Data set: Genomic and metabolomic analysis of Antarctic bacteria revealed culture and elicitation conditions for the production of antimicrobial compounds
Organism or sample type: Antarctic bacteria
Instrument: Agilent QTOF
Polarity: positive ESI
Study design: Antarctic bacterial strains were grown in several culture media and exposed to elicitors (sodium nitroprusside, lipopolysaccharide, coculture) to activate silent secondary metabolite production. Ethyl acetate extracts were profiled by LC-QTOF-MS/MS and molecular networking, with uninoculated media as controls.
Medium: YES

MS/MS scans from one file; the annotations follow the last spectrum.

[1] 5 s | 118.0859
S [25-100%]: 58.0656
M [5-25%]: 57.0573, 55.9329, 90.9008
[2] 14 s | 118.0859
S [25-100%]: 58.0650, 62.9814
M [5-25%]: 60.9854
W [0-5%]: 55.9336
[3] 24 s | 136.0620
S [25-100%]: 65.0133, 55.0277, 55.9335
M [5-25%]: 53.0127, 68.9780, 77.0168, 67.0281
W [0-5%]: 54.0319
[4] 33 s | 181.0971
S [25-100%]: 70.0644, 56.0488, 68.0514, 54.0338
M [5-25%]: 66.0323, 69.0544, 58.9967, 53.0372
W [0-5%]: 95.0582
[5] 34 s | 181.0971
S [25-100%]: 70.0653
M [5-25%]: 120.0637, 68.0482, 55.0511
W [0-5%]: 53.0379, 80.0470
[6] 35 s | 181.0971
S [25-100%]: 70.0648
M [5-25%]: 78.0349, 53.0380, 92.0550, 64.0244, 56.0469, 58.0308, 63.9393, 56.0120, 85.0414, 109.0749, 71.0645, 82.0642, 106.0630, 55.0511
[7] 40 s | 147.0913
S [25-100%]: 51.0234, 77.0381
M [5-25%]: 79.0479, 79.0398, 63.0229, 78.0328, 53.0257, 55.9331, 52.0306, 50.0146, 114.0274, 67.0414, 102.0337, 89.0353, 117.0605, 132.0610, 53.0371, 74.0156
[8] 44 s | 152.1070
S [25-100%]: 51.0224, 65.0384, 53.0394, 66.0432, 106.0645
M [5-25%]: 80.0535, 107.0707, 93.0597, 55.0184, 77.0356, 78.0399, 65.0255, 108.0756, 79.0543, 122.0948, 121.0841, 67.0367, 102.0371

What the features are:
1 (118.0859): The ion is C5H12NO2+. Class: Carboxylic acids and derivatives.
2 (118.0859): The ion is C5H12NO2+.
3 (136.0620): The ion is C5H6N5+.
4 (181.0971): The ion is C9H13N2O2+. Confidence 1.00.
5 (181.0971): The ion is C9H13N2O2+.
6 (181.0971): The ion is C9H13N2O2+.
7 (147.0913): Ion C9H11N2+, likely [M+H]+ of C9H10N2; structure open.
Chance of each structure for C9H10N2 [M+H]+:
  Dimethylbenzimidazole, Cc1cc2nc[nH]c2cc1C 44%
  Myosmine, c1cncc(C2=NCCC2)c1 6%
  3,4-Dimethylpyrrolo[1,2-a]pyrazine, Cc1ncc2cccn2c1C 5%
  none of these 45%
8 (152.1070): Ion C9H14NO+, likely [M+H]+ of C9H13NO; structure open. Confidence 0.97.
